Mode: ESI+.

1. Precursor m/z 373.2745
strong (>30%): 91.0538 [C7H7+] 282.2792
medium (5-30%): 356.2664
weak (<5%): 81.0695 95.0852 [C7H11+] 105.0695 107.0850 109.1008 119.0852 145.1007 200.1512 214.1668
Interpretation: The ion is C24H37O3+. May be an in-source fragment. Retention time: 9.4 min.

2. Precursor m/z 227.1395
strong (>30%): 68.0495 [C4H6N+] 86.0601 [C4H8NO+] 86.0964 [C5H12N+]
medium (5-30%): 70.0652 [C4H8N+] 72.0444 [C3H6NO+] 114.0551 [C5H8NO2+] 114.0914 [C6H12NO+] 136.1122 [C9H14N+ (loss of C2H5NO3)] 153.1387 [C9H17N2+ (loss of C2H2O3)] 227.1393 [precursor]
weak (<5%): 58.0652 [C3H8N+] 69.0699 [C5H9+] 80.0495 [C5H6N+] 124.1122 [C8H14N+] 181.1338 [C10H17N2O+ (loss of CH2O2)] 199.1443 [C10H19N2O2+ (loss of CO)]
Interpretation: [M+H]+, C11H18N2O3, CC(C)CC1NC(=O)C2CC(O)CN2C1=O, cyclo(L-Leu-L-4-Hyp) [level 2] A positional isomer or stereoisomer could give the same spectrum. Retention time: 9.4 min.

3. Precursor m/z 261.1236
strong (>30%): 86.0599 [C4H8NO+] 120.0808 [C8H10N+]
medium (5-30%): 68.0494 [C4H6N+] 70.0651 [C4H8N+] 114.0550 [C5H8NO2+]
weak (<5%): 91.0542 [C7H7+] 93.0698 [C7H9+] 95.0855 105.0699 [C8H9+] 119.0856 136.0759 170.0690 170.0968 187.1234 [C12H15N2+ (loss of C2H2O3)] 215.1187 [C13H15N2O+ (loss of CH2O2)] 261.1248 [precursor]
Interpretation: C14H16N2O3, [M+H]+: cyclo(Phe-4-Hyp) or an isomer (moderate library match). O=C1NC(Cc2ccccc2)C(=O)N2CC(O)CC12 Alternative with the same formula: cyclo(-L-Phe-D-6-Hyp) (O=C1C(Cc2ccccc2)NC(=O)C2(O)CCCN12). Retention time: 9.4 min.

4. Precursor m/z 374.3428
strong (>30%): 91.0547 [C7H7+] 282.2823 374.3460 [precursor]
medium (5-30%): 95.0860 [C7H11+] 239.2394
weak (<5%): 81.0703 85.1016 109.1019
Interpretation: Likely formula C25H44NO ([M]+, ion C25H44NO+). Retention time: 9.5 min.
Candidates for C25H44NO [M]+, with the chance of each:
  benzyl-hexadecanoyl-dimethylazanium, CCCCCCCCCCCCCCCC(=O)[N+](C)(C)Cc1ccccc1: 26%
  CCCCCCCCCCC(=O)CCCCC[N+](C)(C)Cc1ccccc1 (in silico): 6%
  other: 68%

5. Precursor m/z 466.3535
strong (>30%): 395.2949 [C27H39O2+ (loss of H9NO3)]
medium (5-30%): 81.0695 [C6H9+] 91.0539 [C7H7+] 95.0850 [C7H11+] 107.0848 [C8H11+] 109.1006 [C8H13+] 119.0855 [C9H11+] 133.1009 [C10H13+] 145.1009 [C11H13+] 147.1163 [C11H15+] 157.1012 [C12H13+] 159.1164 [C12H15+] 161.1316 [C12H17+] 199.1477 [C15H19+] 209.1314 213.1638 [C16H21+] 215.1790 [C16H23+] 227.1789 [C17H23+] 241.1950 [C18H25+] 253.1952 [C19H25+] 255.2110 [C19H27+] 285.1855 319.2414 [C24H31+] 337.2528 [C24H33O+] 341.2679 [C20H37O4+] 412.2850 413.3057 [C27H41O3+ (loss of 2 H2O + NH3)]
weak (<5%): 121.1007 [C9H13+] 135.1170 [C10H15+] 171.1165 [C13H15+] 173.1324 [C13H17+] 185.1319 [C14H17+] 201.1633 [C15H21+] 211.1483 [C16H19+] 239.1791 [C18H23+] 281.2261
Interpretation: The ion is C27H48NO5+. Retention time: 9.5 min.

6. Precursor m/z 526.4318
strong (>30%): 89.0596 133.0859 327.2014 [C14H31O8+]
medium (5-30%): 86.0962 87.0440 [C4H7O2+] 104.0705 132.1018 177.1121 183.1744 [C12H23O+] 283.1755 [C12H27O7+] 413.1985 429.1937
weak (<5%): 87.0998 116.0700 221.1398 239.1490 411.1828 431.2098 443.7063 485.2014
Interpretation: Likely formula C27H56O8 ([M+NH4]+, ion C27H60NO8+). Class: Organooxygen compounds. Retention time: 9.5 min.
Candidates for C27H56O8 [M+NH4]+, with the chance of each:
  CCCCCCCCCCCCCOCCOCCOCCOCCOCCOCCOCCO: 19%
  CCCCCCCCCCCC(C)OCCOCCOCCOCCOCCOCCOCCO (in silico): 10%
  other: 71%

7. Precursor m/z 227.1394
strong (>30%): 68.0495 [C4H6N+] 86.0601 [C4H8NO+] 86.0964 [C5H12N+]
medium (5-30%): 70.0651 [C4H8N+] 72.0444 [C3H6NO+] 114.0550 [C5H8NO2+] 114.0914 [C6H12NO+] 136.1122 [C9H14N+ (loss of C2H5NO3)] 153.1388 [C9H17N2+ (loss of C2H2O3)] 181.1339 [C10H17N2O+ (loss of CH2O2)] 227.1396 [precursor]
weak (<5%): 58.0652 [C3H8N+] 69.0699 [C5H9+] 80.0495 [C5H6N+] 124.1122 [C8H14N+] 199.1447 [C10H19N2O2+ (loss of CO)]
Interpretation: cyclo(L-Leu-L-4-Hyp), C11H18N2O3, [M+H]+, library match (level 2). SMILES CC(C)CC1NC(=O)C2CC(O)CN2C1=O Regioisomers cannot be ruled out by MS2. Retention time: 9.5 min.

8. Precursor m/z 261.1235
strong (>30%): 86.0599 [C4H8NO+] 120.0808 [C8H10N+]
medium (5-30%): 68.0493 [C4H6N+] 70.0650 [C4H8N+] 105.0698 [C8H9+] 114.0550 [C5H8NO2+] 119.0855 133.1013
weak (<5%): 55.0542 81.0698 91.0542 [C7H7+] 93.0698 [C7H9+] 95.0854 107.0855 109.1012 121.1012 136.0758 145.1013 147.1169 159.1170 161.1327 170.0690 170.0967 187.1235 [C12H15N2+ (loss of C2H2O3)] 201.1642 215.1186 [C13H15N2O+ (loss of CH2O2)] 261.1248 [precursor]
Interpretation: Tentative: cyclo(Phe-4-Hyp) (C14H16N2O3, [M+H]+), C1(O)CC2C(=O)NC(Cc3ccccc3)C(=O)N2C1, or a close isomer. Could also be cyclo(-L-Phe-D-6-Hyp) (O=C1C(Cc2ccccc2)NC(=O)C2(O)CCCN12). Retention time: 9.5 min.

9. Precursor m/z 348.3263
strong (>30%): 107.0492 [C7H7O+] 240.2697 [C16H34N+] 348.3280 [precursor]
medium (5-30%): 81.0698 [C6H9+] 93.9724 121.0286 136.0625 174.1290 192.2341 204.1357 242.2846 [C16H36N+]
Interpretation: The ion is C23H42NO+. Retention time: 9.6 min.
Candidates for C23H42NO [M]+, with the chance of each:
  CCCCCCCCCCCCCC[N+](C)(C)Cc1cccc(O)c1 (in silico): 8%
  CCCCCCCCCCCCCC[N+](C)(C)C(O)c1ccccc1 (in silico): 4%
  other: 88%

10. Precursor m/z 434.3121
strong (>30%): 84.0441 [C4H6NO+] 126.0546 [C6H8NO2+] 144.0653 [C6H10NO3+]
medium (5-30%): 76.0390 [C2H6NO2+] 81.0695 [C6H9+] 85.0645 [C5H9O+] 95.0853 [C7H11+] 96.0440 [C5H6NO+] 107.0852 [C8H11+] 109.1008 [C8H13+] 121.1009 [C9H13+] 135.1165 [C10H15+] 149.1322 [C11H17+] 161.1322 [C12H17+] 213.1637 [C16H21+] 320.2589 [C20H34NO2+] 323.2739 338.2693 [C20H36NO3+ (loss of C2H8O4)] 341.2840 350.2693 [C21H36NO3+ (loss of CH8O4)] 416.3134
weak (<5%): 93.0696 98.0598 [C5H8NO+] 109.0281 [C6H5O2+] 147.1165 [C11H15+] 159.1165 [C12H15+] 162.0758 [C6H12NO4+] 163.1478 [C12H19+] 175.1481 177.1273 187.1479 [C14H19+] 189.1636 215.1793 227.1797 332.2585 [C21H34NO2+] 398.2916
Interpretation: Likely formula C22H43NO7 ([M+H]+, ion C22H44NO7+). Retention time: 9.6 min.

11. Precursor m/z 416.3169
strong (>30%): 76.0393 [C2H6NO2+] 323.2739 [C24H35+ (loss of C2H7NO3)] 341.2843 [C24H37O+ (loss of C2H5NO2)]
medium (5-30%): 67.0543 [C5H7+] 81.0699 [C6H9+] 85.0648 [C5H9O+] 93.0699 [C7H9+] 95.0856 [C7H11+] 105.0700 [C8H9+] 107.0856 [C8H11+] 109.1013 [C8H13+] 119.0857 [C9H11+] 121.1013 [C9H13+] 133.1013 [C10H13+] 135.1170 [C10H15+] 145.1014 [C11H13+] 147.1170 [C11H15+] 149.1327 [C11H17+] 158.0814 [C7H12NO3+] 159.1171 [C12H15+] 161.1326 [C12H17+] 163.1483 [C12H19+] 173.1328 [C13H17+] 175.1484 [C13H19+] 177.1277 [C12H17O+] 187.1484 [C14H19+] 189.1642 [C14H21+] 191.1434 [C13H19O+] 201.1641 [C15H21+] 203.1797 [C15H23+] 213.1641 [C16H21+] 215.1798 [C16H23+] 227.1799 [C17H23+] 229.1956 [C17H25+] 241.1956 [C18H25+] 416.3163 [precursor]
Interpretation: The ion is C26H42NO3+. Class: Steroids and steroid derivatives. Retention time: 9.6 min.

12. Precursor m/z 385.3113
strong (>30%): 81.0698 [C6H9+] 85.0648 [C5H9O+] 93.0698 [C7H9+] 95.0855 [C7H11+] 105.0699 [C8H9+] 107.0855 [C8H11+] 109.1012 [C8H13+] 113.0961 [C7H13O+] 119.0855 [C9H11+] 121.1012 [C9H13+] 133.1012 [C10H13+] 135.1169 [C10H15+] 145.1013 [C11H13+] 147.1168 [C11H15+] 159.1169 [C12H15+] 161.1326 [C12H17+] 173.1327 [C13H17+] 185.1328 [C14H17+] 199.1483 [C15H19+] 213.1640 [C16H21+] 227.1798 [C17H23+] 367.2997 [C26H39O+ (loss of H2O)]
medium (5-30%): 149.1325 [C11H17+] 157.1012 [C12H13+] 171.1171 [C13H15+] 175.1483 [C13H19+] 183.1169 [C14H15+] 187.1483 [C14H19+] 189.1640 [C14H21+] 201.1639 [C15H21+] 215.1803 [C16H23+] 239.1798 [C18H23+] 241.1957 [C18H25+] 259.2060 [C18H27O+] 273.2218 [C19H29O+] 385.3092 [precursor]
Interpretation: The ion is C26H41O2+. Retention time: 9.6 min.

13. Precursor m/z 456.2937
strong (>30%): 456.2928 [precursor]
medium (5-30%): 89.0592 [C4H9O2+] 336.2501 [C18H35NNaO3+] 438.2827 [C22H41NNaO6+ (loss of H2O)]
weak (<5%): 69.0695 [C5H9+] 71.0851 [C5H11+] 81.0697 [C6H9+] 95.0850 [C7H11+] 97.1005 [C7H13+] 107.0851 [C8H11+] 109.1007 [C8H13+] 121.1012 [C9H13+] 133.0856 [C6H13O3+] 143.0302 171.1176 [C13H15+] 185.0709 226.0689 [C8H13NNaO5+] 240.2685 [C16H34N+] 321.1963 348.1626 360.2487 364.0551 364.1416 378.2624 [C20H37NNaO4+ (loss of C2H6O3)] 392.1344
Interpretation: Likely formula C22H43NO7 ([M+Na]+, ion C22H43NNaO7+). Retention time: 9.7 min.

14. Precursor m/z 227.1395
strong (>30%): 68.0496 [C4H6N+] 86.0602 [C4H8NO+] 86.0965 [C5H12N+]
medium (5-30%): 70.0652 [C4H8N+] 72.0445 [C3H6NO+] 114.0552 [C5H8NO2+] 114.0916 [C6H12NO+] 136.1123 [C9H14N+ (loss of C2H5NO3)] 153.1389 [C9H17N2+ (loss of C2H2O3)] 181.1340 [C10H17N2O+ (loss of CH2O2)] 227.1396 [precursor]
weak (<5%): 58.0653 [C3H8N+] 69.0700 [C5H9+] 80.0496 [C5H6N+] 124.1123 [C8H14N+] 199.1446 [C10H19N2O2+ (loss of CO)]
Interpretation: cyclo(L-Leu-L-4-Hyp), C11H18N2O3, [M+H]+, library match (level 2). SMILES CC(C)CC1NC(=O)C2CC(O)CN2C1=O Isomers are not excluded. Retention time: 9.7 min.

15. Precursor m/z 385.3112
strong (>30%): 95.0856 [C7H11+] 107.0856 [C8H11+] 113.0962 [C7H13O+] 119.0856 [C9H11+] 121.1012 [C9H13+] 133.1013 [C10H13+] 135.1169 [C10H15+] 145.1013 [C11H13+] 147.1169 [C11H15+] 159.1170 [C12H15+] 161.1326 [C12H17+] 171.1171 [C13H15+] 173.1328 [C13H17+] 185.1327 [C14H17+] 187.1484 [C14H19+] 199.1484 [C15H19+] 201.1640 [C15H21+] 213.1641 [C16H21+] 241.1954 [C18H25+] 367.3000 [C26H39O+ (loss of H2O)]
medium (5-30%): 81.0699 [C6H9+] 93.0699 [C7H9+] 105.0699 [C8H9+] 109.1012 [C8H13+] 123.1169 [C9H15+] 131.0856 [C10H11+] 149.1326 [C11H17+] 157.1013 [C12H13+] 175.1485 [C13H19+] 189.1640 [C14H21+] 215.1802 [C16H23+] 227.1798 [C17H23+] 239.1798 [C18H23+] 255.2111 [C19H27+] 349.2891 [C26H37+ (loss of 2 H2O)] 385.3098 [precursor]
Interpretation: The ion is C26H41O2+. Retention time: 9.7 min.

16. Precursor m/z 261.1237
strong (>30%): 86.0599 [C4H8NO+] 120.0807 [C8H10N+]
medium (5-30%): 68.0493 [C4H6N+] 70.0650 [C4H8N+] 114.0549 [C5H8NO2+]
weak (<5%): 136.0758 170.0689 170.0967 187.1234 215.1186 261.1244 [precursor]
Interpretation: Likely formula C14H16N2O3 ([M+H]+, ion C14H17N2O3+). Retention time: 9.7 min.
Candidates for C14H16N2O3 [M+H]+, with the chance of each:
  cyclo(Phe-4-Hyp), O=C1C(Cc2ccccc2)N=C(O)C2CC(O)CN12: 30%
  cyclo(tyrosyl-prolyl), O=C1NC(Cc2ccc(O)cc2)C(=O)N2CCCC12: 27%
  cyclo(-L-Phe-D-6-Hyp), O=C1C(Cc2ccccc2)N=C(O)C2(O)CCCN12: 9%
  O=C1NC(Cc2ccccc2)C(=O)N2CCC(O)C12: 3%
  other: 31%

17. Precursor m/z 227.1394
strong (>30%): 68.0494 [C4H6N+] 86.0600 [C4H8NO+] 86.0963 [C5H12N+]
medium (5-30%): 70.0651 [C4H8N+] 72.0443 [C3H6NO+] 114.0550 [C5H8NO2+] 114.0913 [C6H12NO+] 136.1121 [C9H14N+ (loss of C2H5NO3)] 153.1387 [C9H17N2+ (loss of C2H2O3)] 181.1338 [C10H17N2O+ (loss of CH2O2)] 227.1393 [precursor]
weak (<5%): 58.0652 [C3H8N+] 69.0698 [C5H9+] 80.0495 [C5H6N+] 124.1121 [C8H14N+] 199.1443 [C10H19N2O2+ (loss of CO)]
Interpretation: Putatively cyclo(L-Leu-L-4-Hyp) (C11H18N2O3, [M+H]+): CC(C)CC1NC(=O)C2CC(O)CN2C1=O A positional isomer or stereoisomer could give the same spectrum. Retention time: 9.8 min.

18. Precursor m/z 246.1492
strong (>30%): 228.1386 [C15H18NO+ (loss of H2O)] 246.1493 [precursor]
medium (5-30%): 55.0542 [C4H7+] 104.0494 [C7H6N+] 144.0444 [C9H6NO+] 144.0808 [C10H10N+] 158.0965 [C11H12N+ (loss of C4H8O2)] 171.1044 186.0915 [C12H12NO+ (loss of C3H8O)] 200.1436 [C14H18N+ (loss of CH2O2)]
weak (<5%): 70.0650 120.0807 134.0600 [C8H8NO+] 143.0730 156.0445 157.0887 162.0551 174.0552 [C10H8NO2+ (loss of C5H12)] 200.1072
Interpretation: The ion is C15H20NO2+. Class: Indoles and derivatives. Retention time: 9.8 min.

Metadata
Source: Burkholderia
MS platform: Orbitrap ID-X
Extract: butanol
Method: Orbitrap ID-X LC-MS/MS
Medium: 2S4G
Data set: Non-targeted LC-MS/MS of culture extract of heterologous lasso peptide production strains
